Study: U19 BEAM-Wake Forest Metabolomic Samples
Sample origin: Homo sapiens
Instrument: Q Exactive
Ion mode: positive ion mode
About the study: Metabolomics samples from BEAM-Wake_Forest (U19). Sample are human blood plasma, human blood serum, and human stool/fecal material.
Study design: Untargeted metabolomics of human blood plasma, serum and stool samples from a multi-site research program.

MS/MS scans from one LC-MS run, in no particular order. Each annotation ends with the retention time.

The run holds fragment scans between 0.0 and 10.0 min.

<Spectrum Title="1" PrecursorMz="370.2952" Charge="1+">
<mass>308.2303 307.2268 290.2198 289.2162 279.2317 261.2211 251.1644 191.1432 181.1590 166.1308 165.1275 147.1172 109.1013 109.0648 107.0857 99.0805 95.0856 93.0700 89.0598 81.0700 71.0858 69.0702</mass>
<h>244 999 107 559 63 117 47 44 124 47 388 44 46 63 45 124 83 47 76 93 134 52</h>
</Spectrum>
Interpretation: C21H40NO4+; most likely C21H36O4 as [M+NH4]+. No structure assigned. (p = 0.93). RT = 5.3 min.
Assigned peaks: 69.0702 C5H9+; 71.0858 C5H11+; 81.0700 C6H9+; 93.0700 C7H9+; 95.0856 C7H11+; 99.0805 C6H11O+; 107.0857 C8H11+; 109.0648 C7H9O+; 109.1013 C8H13+; 147.1172 C11H15+; 165.1275 C11H17O+; 181.1590 C12H21O+; 191.1432 C13H19O+; 261.2211 C18H29O+; 279.2317 C18H31O2+; 289.2162 C19H29O2+; 307.2268 C19H31O3+

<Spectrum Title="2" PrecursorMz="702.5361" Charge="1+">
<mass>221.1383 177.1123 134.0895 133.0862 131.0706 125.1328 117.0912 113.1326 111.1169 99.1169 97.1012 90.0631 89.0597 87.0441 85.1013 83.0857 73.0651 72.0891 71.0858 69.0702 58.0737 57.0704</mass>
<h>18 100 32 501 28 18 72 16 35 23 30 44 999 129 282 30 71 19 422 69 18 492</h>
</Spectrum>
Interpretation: C35H76NO12+; most likely C35H72O12 as [M+NH4]+. No structure assigned. Likely class: Organooxygen compounds. (p = 0.96). RT = 5.8 min.
Assigned peaks: 57.0704 C4H9+; 69.0702 C5H9+; 71.0858 C5H11+; 73.0651 C4H9O+; 85.1013 C6H13+; 87.0441 C4H7O2+; 89.0597 C4H9O2+; 117.0912 C6H13O2+; 133.0862 C6H13O3+; 177.1123 C8H17O4+
Candidates for C35H72O12 [M+NH4]+, with the chance of each: CCCCCCCCCCCCCOCCOCCOCCOCCOCCOCCOCCOCCOCCOCCOCCO: 30%; CC(C)CCCCCCCCCCOCCOCCOCCOCCOCCOCCOCCOCCOCCOCCOCCO: 8%; something else: 62%

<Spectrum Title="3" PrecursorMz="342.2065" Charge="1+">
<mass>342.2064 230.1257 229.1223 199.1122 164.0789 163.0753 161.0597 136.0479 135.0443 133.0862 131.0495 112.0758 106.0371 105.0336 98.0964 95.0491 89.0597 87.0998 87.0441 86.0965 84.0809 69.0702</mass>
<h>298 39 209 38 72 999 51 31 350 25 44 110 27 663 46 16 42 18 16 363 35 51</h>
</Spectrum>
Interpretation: Ion formula C21H28NO3+; adduct and structure open. Likely class: Benzodioxoles. (p = 1.00). RT = 5.5 min.
Assigned peaks: 69.0702 C5H9+; 86.0965 C5H12N+; 98.0964 C6H12N+; 105.0336 C7H5O+; 112.0758 C6H10NO+; 131.0495 C9H7O+; 135.0443 C8H7O2+; 161.0597 C10H9O2+; 163.0753 C10H11O2+; 229.1223 C15H17O2+; 342.2064 precursor

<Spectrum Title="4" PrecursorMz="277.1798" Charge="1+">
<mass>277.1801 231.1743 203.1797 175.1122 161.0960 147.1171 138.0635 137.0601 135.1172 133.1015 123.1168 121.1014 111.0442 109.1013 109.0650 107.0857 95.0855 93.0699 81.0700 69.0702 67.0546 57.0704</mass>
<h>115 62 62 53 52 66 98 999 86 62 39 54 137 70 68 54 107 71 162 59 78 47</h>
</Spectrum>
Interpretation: Ion formula C17H25O3+; adduct and structure open. (p = 1.00). RT = 5.1 min.
Assigned peaks: 57.0704 C4H9+; 67.0546 C5H7+; 69.0702 C5H9+; 81.0700 C6H9+; 93.0699 C7H9+; 95.0855 C7H11+; 107.0857 C8H11+; 109.0650 C7H9O+; 109.1013 C8H13+; 111.0442 C6H7O2+; 121.1014 C9H13+; 133.1015 C10H13+; 135.1172 C10H15+; 137.0601 C8H9O2+; 147.1171 C11H15+; 161.0960 C11H13O+; 175.1122 C12H15O+; 203.1797 C15H23+; 231.1743 C16H23O+; 277.1801 precursor

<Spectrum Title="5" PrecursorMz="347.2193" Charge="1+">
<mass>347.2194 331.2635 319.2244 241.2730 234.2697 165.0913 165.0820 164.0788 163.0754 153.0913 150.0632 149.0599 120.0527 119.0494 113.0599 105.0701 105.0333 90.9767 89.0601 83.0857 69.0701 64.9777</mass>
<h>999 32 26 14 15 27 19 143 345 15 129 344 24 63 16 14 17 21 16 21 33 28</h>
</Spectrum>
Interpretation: Ion formula C19H32NaO4+; adduct and structure open. Another ion of the same compound would help confirm this. (p = 0.96). RT = 5.3 min.
Assigned peaks: 69.0701 C5H9+; 83.0857 C6H11+; 105.0333 C7H5O+; 105.0701 C8H9+; 113.0599 C6H9O2+; 119.0494 C8H7O+; 149.0599 C9H9O2+; 153.0913 C9H13O2+; 163.0754 C10H11O2+; 165.0913 C10H13O2+; 319.2244 C18H32NaO3+; 347.2194 precursor

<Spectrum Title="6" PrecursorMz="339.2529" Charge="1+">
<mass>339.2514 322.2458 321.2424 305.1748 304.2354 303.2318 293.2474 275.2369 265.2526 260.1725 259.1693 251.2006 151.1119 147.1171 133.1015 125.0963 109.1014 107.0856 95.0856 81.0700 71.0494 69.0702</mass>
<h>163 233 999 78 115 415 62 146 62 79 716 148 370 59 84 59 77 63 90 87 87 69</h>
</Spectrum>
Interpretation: C20H35O4+; most likely C20H34O4 as [M+H]+. No structure assigned. (p = 0.86). RT = 4.9 min.
Assigned peaks: 69.0702 C5H9+; 71.0494 C4H7O+; 81.0700 C6H9+; 95.0856 C7H11+; 107.0856 C8H11+; 109.1014 C8H13+; 125.0963 C8H13O+; 133.1015 C10H13+; 147.1171 C11H15+; 151.1119 C10H15O+; 251.2006 C16H27O2+; 259.1693 C17H23O2+; 265.2526 C18H33O+; 275.2369 C19H31O+; 293.2474 C19H33O2+; 303.2318 C20H31O2+; 321.2424 C20H33O3+; 339.2514 precursor

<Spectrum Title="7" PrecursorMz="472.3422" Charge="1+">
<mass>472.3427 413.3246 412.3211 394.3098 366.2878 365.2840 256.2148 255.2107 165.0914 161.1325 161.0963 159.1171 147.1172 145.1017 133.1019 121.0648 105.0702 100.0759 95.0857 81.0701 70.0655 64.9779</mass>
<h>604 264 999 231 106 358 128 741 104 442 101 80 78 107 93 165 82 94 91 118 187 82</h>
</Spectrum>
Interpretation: Ion formula C29H46NO4+; adduct and structure open. Likely class: Steroids and steroid derivatives. (p = 1.00). RT = 5.2 min.
Assigned peaks: 70.0655 C4H8N+; 81.0701 C6H9+; 95.0857 C7H11+; 100.0759 C5H10NO+; 105.0702 C8H9+; 121.0648 C8H9O+; 133.1019 C10H13+; 145.1017 C11H13+; 147.1172 C11H15+; 159.1171 C12H15+; 161.0963 C11H13O+; 161.1325 C12H17+; 165.0914 C10H13O2+; 255.2107 C19H27+; 365.2840 C26H37O+; 394.3098 C27H40NO+; 412.3211 C27H42NO2+; 472.3427 precursor

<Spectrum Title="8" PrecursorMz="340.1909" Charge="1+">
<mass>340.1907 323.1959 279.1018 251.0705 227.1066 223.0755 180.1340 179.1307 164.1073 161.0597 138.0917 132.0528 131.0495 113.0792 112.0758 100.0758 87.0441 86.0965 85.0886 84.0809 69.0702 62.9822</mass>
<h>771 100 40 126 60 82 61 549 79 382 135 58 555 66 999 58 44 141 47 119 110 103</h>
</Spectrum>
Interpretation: Ion formula C21H26NO3+; adduct and structure open. Likely class: Benzodioxoles. (p = 0.99). RT = 5.4 min.
Assigned peaks: 69.0702 C5H9+; 84.0809 C5H10N+; 86.0965 C5H12N+; 87.0441 C4H7O2+; 100.0758 C5H10NO+; 112.0758 C6H10NO+; 131.0495 C9H7O+; 138.0917 C8H12NO+; 161.0597 C10H9O2+; 164.1073 C10H14NO+; 179.1307 C11H17NO+•; 223.0755 C15H11O2+; 227.1066 C15H15O2+; 340.1907 precursor

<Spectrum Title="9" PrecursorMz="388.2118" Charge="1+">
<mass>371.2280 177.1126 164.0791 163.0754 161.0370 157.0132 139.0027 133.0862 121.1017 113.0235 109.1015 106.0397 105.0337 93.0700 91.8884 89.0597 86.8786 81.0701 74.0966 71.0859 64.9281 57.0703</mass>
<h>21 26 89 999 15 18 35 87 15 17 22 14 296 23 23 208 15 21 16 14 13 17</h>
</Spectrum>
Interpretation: C22H30NO5+; most likely C22H26O5 as [M+NH4]+. No structure assigned. (p = 0.94). RT = 5.5 min.
Assigned peaks: 105.0337 C7H5O+; 163.0754 C10H11O2+

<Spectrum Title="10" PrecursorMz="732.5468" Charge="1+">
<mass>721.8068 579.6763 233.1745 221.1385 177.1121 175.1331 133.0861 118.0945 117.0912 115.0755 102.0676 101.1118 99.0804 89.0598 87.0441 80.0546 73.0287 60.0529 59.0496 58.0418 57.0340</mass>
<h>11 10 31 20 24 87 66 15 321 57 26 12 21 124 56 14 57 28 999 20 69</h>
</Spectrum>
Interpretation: Best structure, with high confidence: PPG (12), CC(O)COC(C)COC(C)COC(C)COC(C)COC(C)COC(C)COC(C)COC(C)COC(C)COC(C)COC(C)CO (C36H74O13, [M+NH4]+). (p = 0.93). RT = 4.9 min.
Assigned peaks: 57.0340 C3H5O+; 59.0496 C3H7O+; 73.0287 C3H5O2+; 87.0441 C4H7O2+; 89.0598 C4H9O2+ (*COC(C)CO); 115.0755 C6H11O2+; 117.0912 C6H13O2+; 133.0861 C6H13O3+; 175.1331 C9H19O3+
Candidates for C36H74O13 [M+NH4]+, with the chance of each: PPG (12), CC(O)COC(C)COC(C)COC(C)COC(C)COC(C)COC(C)COC(C)COC(C)COC(C)COC(C)COC(C)CO: 93%; something else: 7%

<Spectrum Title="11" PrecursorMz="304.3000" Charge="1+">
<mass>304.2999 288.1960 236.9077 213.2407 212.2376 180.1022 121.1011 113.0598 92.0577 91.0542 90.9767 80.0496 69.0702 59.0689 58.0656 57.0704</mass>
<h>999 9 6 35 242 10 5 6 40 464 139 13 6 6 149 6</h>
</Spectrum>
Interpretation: Ion formula C21H38N+; adduct and structure open. (p = 1.00). RT = 5.2 min.
Assigned peaks: 58.0656 C3H8N+; 91.0542 C7H7+; 212.2376 C14H30N+; 304.2999 precursor

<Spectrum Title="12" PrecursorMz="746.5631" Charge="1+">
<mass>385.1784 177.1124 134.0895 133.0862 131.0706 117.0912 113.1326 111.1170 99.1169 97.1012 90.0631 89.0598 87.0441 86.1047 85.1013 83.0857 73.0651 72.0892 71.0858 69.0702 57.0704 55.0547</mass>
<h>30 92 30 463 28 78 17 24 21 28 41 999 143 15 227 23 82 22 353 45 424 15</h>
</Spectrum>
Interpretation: C37H80NO13+; most likely C37H76O13 as [M+NH4]+. No structure assigned. Likely class: Organooxygen compounds. (p = 0.98). RT = 6.0 min.
Assigned peaks: 57.0704 C4H9+; 69.0702 C5H9+; 71.0858 C5H11+; 73.0651 C4H9O+; 85.1013 C6H13+; 87.0441 C4H7O2+; 89.0598 C4H9O2+; 117.0912 C6H13O2+; 133.0862 C6H13O3+; 177.1124 C8H17O4+
Candidates for C37H76O13 [M+NH4]+, with the chance of each: CCCCCCCCCCCCCOCCOCCOCCOCCOCCOCCOCCOCCOCCOCCOCCOCCO: 30%; CC(C)CCCCCCCCCCOCCOCCOCCOCCOCCOCCOCCOCCOCCOCCOCCOCCO: 6%; something else: 64%

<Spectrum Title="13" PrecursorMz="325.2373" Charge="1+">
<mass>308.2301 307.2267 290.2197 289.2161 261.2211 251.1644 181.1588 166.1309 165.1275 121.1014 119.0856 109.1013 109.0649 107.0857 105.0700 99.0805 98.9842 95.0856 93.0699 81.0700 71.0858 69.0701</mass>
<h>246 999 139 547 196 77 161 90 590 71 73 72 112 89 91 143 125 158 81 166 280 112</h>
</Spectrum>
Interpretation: Ion formula C19H33O4+; adduct and structure open. (p = 1.00). RT = 5.3 min.
Assigned peaks: 69.0701 C5H9+; 71.0858 C5H11+; 81.0700 C6H9+; 93.0699 C7H9+; 95.0856 C7H11+; 99.0805 C6H11O+; 105.0700 C8H9+; 107.0857 C8H11+; 109.0649 C7H9O+; 109.1013 C8H13+; 119.0856 C9H11+; 121.1014 C9H13+; 165.1275 C11H17O+; 181.1588 C12H21O+; 251.1644 C15H23O3+; 261.2211 C18H29O+; 289.2161 C19H29O2+; 307.2267 C19H31O3+

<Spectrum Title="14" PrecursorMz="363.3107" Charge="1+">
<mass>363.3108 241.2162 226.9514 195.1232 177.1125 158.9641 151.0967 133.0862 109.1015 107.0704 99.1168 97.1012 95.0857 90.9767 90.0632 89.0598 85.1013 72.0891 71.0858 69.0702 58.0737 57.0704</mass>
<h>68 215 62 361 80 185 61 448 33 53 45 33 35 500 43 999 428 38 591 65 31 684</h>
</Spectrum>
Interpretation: Tentative: 3,6,9,12-Tetraoxatetracosan-1-ol (C20H42O5, [M+H]+), C(CO)OCCOCCOCCOCCCCCCCCCCCC, or a close isomer. Branching and double-bond position are not determined by this spectrum. RT = 5.8 min.
Assigned peaks: 57.0704 C4H9+; 69.0702 C5H9+; 71.0858 C5H11+; 85.1013 C6H13+; 97.1012 C7H13+; 99.1168 C7H15+; 107.0704 C4H11O3+; 151.0967 C6H15O4+; 195.1232 C8H19O5+; 363.3108 precursor

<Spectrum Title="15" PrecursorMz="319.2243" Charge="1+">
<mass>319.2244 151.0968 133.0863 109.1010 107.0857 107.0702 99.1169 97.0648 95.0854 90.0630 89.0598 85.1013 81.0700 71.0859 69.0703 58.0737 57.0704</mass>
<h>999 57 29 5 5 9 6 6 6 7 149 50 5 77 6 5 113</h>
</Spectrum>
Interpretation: Ion formula C18H32NaO3+; adduct and structure open. Another ion of the same compound would help confirm this. (p = 0.97). RT = 5.9 min.
Assigned peaks: 57.0704 C4H9+; 71.0859 C5H11+; 85.1013 C6H13+; 97.0648 C6H9O+; 107.0702 C4H11O3+; 319.2244 precursor

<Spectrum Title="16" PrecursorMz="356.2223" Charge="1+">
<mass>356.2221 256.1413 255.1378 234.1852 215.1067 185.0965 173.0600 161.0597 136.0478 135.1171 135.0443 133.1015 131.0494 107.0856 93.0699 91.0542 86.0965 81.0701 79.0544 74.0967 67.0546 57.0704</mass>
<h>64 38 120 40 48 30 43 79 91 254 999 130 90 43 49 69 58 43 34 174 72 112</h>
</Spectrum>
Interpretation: Ion formula C22H30NO3+; adduct and structure open. Likely class: Benzodioxoles. (p = 1.00). RT = 5.7 min.
Assigned peaks: 57.0704 C4H9+; 67.0546 C5H7+; 74.0967 C4H12N+; 81.0701 C6H9+; 86.0965 C5H12N+; 91.0542 C7H7+; 93.0699 C7H9+; 107.0856 C8H11+; 131.0494 C9H7O+; 133.1015 C10H13+; 135.0443 C8H7O2+; 135.1171 C10H15+; 161.0597 C10H9O2+; 173.0600 C11H9O2+; 215.1067 C14H15O2+; 255.1378 C17H19O2+; 356.2221 precursor

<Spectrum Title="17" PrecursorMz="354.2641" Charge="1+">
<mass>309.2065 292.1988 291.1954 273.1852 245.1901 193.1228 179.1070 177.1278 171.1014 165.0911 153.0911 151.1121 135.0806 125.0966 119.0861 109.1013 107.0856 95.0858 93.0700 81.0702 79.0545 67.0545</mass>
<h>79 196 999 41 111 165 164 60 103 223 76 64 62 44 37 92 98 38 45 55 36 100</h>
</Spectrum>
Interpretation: Ion formula C20H36NO4+; adduct and structure open. Likely class: Fatty Acyls. (p = 1.00). RT = 5.3 min.
Assigned peaks: 67.0545 C5H7+; 81.0702 C6H9+; 93.0700 C7H9+; 107.0856 C8H11+; 109.1013 C8H13+; 125.0966 C8H13O+; 135.0806 C9H11O+; 151.1121 C10H15O+; 153.0911 C9H13O2+; 165.0911 C10H13O2+; 171.1014 C9H15O3+; 177.1278 C12H17O+; 179.1070 C11H15O2+; 193.1228 C12H17O2+; 245.1901 C17H25O+; 273.1852 C18H25O2+; 291.1954 C18H27O3+; 309.2065 C18H29O4+

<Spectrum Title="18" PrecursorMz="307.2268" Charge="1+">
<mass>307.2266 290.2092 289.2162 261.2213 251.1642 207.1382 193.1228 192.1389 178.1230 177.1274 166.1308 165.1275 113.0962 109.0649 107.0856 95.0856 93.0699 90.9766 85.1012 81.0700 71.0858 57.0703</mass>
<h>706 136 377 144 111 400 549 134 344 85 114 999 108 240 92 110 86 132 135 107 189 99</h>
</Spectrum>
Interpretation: Ion formula C19H31O3+; adduct and structure open. (p = 0.99). RT = 5.3 min.
Assigned peaks: 57.0703 C4H9+; 71.0858 C5H11+; 81.0700 C6H9+; 85.1012 C6H13+; 93.0699 C7H9+; 95.0856 C7H11+; 107.0856 C8H11+; 109.0649 C7H9O+; 113.0962 C7H13O+; 165.1275 C11H17O+; 177.1274 C12H17O+; 193.1228 C12H17O2+; 207.1382 C13H19O2+; 251.1642 C15H23O3+; 261.2213 C18H29O+; 289.2162 C19H29O2+; 307.2266 precursor

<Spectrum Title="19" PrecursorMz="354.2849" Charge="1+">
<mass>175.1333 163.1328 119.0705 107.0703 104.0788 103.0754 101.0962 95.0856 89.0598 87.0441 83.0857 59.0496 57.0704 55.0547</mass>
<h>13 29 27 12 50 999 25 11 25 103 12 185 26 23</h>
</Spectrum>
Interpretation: C17H40NO6+; most likely C17H36O6 as [M+NH4]+. No structure assigned. Likely class: Organooxygen compounds. (p = 0.95). RT = 4.9 min.
Assigned peaks: 59.0496 C3H7O+; 87.0441 C4H7O2+; 103.0754 C5H11O2+
Candidates for C17H36O6 [M+NH4]+, with the chance of each: CCCCOCCOCCOCOCCOCCOCCCC: 42%; something else: 58%

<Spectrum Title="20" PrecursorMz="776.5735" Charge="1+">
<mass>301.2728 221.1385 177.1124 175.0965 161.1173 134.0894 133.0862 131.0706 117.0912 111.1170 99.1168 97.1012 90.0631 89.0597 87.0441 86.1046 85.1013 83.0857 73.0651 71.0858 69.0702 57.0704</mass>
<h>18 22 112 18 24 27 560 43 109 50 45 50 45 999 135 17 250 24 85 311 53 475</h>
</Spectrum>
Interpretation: C38H82NO14+; most likely C38H78O14 as [M+NH4]+. No structure assigned. (p = 0.93). RT = 5.6 min.
Assigned peaks: 57.0704 C4H9+; 69.0702 C5H9+; 71.0858 C5H11+; 73.0651 C4H9O+; 85.1013 C6H13+; 87.0441 C4H7O2+; 89.0597 C4H9O2+; 97.1012 C7H13+; 99.1168 C7H15+; 111.1170 C8H15+; 117.0912 C6H13O2+; 131.0706 C6H11O3+; 133.0862 C6H13O3+; 177.1124 C8H17O4+
Candidates for C38H78O14 [M+NH4]+, with the chance of each: CCCCCCCCCCCCOCCOCCOCCOCCOCCOCCOCCOCCOCCOCCOCCOCCOCCO: 47%; something else: 53%
